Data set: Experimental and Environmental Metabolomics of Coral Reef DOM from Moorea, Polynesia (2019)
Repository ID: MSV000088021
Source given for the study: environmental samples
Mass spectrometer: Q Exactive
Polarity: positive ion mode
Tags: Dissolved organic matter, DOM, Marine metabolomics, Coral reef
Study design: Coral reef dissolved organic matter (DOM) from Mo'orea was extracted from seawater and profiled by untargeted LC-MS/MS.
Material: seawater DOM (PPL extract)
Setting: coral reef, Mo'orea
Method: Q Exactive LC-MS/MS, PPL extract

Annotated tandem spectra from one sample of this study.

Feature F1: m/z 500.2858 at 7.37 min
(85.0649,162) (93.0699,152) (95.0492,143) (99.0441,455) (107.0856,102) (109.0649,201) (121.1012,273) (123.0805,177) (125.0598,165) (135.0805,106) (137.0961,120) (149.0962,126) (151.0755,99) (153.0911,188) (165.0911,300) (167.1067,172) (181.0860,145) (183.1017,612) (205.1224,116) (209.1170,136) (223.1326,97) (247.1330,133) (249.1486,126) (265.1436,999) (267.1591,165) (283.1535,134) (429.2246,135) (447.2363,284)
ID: C25H42NO9+; most likely C25H38O9 as [M+NH4]+. No structure assigned.
Assigned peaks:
283.1535: C15H23O5+
267.1591: C15H23O4+
265.1436: C15H21O4+
249.1486: C15H21O3+
247.1330: C15H19O3+
223.1326: C13H19O3+
209.1170: C12H17O3+
205.1224: C13H17O2+
183.1017: C10H15O3+
181.0860: C10H13O3+
151.0755: C9H11O2+
109.0649: C7H9O+
107.0856: C8H11+
99.0441: C5H7O2+
95.0492: C6H7O+
93.0699: C7H9+
85.0649: C5H9O+

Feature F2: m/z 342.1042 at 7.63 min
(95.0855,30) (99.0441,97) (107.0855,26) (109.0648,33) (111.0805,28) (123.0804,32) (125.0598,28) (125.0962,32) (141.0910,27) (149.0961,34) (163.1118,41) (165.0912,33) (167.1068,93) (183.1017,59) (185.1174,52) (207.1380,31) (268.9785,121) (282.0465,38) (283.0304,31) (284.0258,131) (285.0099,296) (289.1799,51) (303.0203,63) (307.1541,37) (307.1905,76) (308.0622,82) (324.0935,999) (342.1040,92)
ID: Level 4: C12H15N5O7 | [M+H]+.
Assigned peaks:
342.1040: C12H16N5O7+ precursor
324.0935: C12H14N5O6+ loss of H2O
308.0622: C11H10N5O6+ loss of CH6O
284.0258: C8H6N5O7+ loss of C4H10
99.0441: C5H7O2+

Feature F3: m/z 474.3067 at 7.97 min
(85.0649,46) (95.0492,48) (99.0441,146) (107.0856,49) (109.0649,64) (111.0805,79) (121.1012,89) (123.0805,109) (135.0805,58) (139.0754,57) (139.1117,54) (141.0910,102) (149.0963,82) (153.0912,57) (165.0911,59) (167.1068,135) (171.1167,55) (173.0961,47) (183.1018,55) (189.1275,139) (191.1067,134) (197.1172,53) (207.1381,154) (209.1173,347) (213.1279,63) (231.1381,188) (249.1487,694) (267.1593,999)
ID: C24H44NO8+; most likely C24H40O8 as [M+NH4]+. No structure assigned.
Assigned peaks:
267.1593: C15H23O4+
249.1487: C15H21O3+
231.1381: C15H19O2+
213.1279: C15H17O+
209.1173: C12H17O3+
207.1381: C13H19O2+
197.1172: C11H17O3+
191.1067: C12H15O2+
189.1275: C13H17O+
183.1018: C10H15O3+
173.0961: C12H13O+
171.1167: C13H15+
141.0910: C8H13O2+
139.1117: C9H15O+
139.0754: C8H11O2+
111.0805: C7H11O+
109.0649: C7H9O+
107.0856: C8H11+
99.0441: C5H7O2+
95.0492: C6H7O+
85.0649: C5H9O+

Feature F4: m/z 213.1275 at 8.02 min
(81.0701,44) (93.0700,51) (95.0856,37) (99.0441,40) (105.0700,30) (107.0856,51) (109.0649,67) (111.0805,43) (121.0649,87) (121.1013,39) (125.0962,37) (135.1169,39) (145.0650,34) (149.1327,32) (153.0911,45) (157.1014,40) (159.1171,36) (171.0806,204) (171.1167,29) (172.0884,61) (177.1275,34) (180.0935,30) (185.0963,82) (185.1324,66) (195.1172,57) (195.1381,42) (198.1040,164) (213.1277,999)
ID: The ion is C15H17O+.
Assigned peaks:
213.1277: C15H17O+ precursor
198.1040: C14H14O+•
195.1172: C15H15+ loss of H2O
185.1324: C14H17+ loss of CO
185.0963: C13H13O+ loss of C2H4
180.0935: C14H12+•
172.0884: C12H12O+•
171.1167: C13H15+ loss of C2H2O
171.0806: C12H11O+ loss of C3H6
159.1171: C12H15+ loss of C3H2O
157.1014: C12H13+ loss of C3H4O
145.0650: C10H9O+ loss of C5H8
111.0805: C7H11O+
109.0649: C7H9O+
107.0856: C8H11+
105.0700: C8H9+
95.0856: C7H11+
93.0700: C7H9+
81.0701: C6H9+

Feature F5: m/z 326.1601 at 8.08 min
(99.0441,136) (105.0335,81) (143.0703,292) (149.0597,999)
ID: C16H24NO6+; most likely C16H20O6 as [M+NH4]+. No structure assigned. Likely class: Benzene and substituted derivatives.
Assigned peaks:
149.0597: C9H9O2+
143.0703: C7H11O3+
105.0335: C7H5O+
99.0441: C5H7O2+
Chance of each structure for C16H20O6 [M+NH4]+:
CC(=O)CCC(=O)OCCOCCOC(=O)c1ccccc1 (in silico): 20%
other: 80%
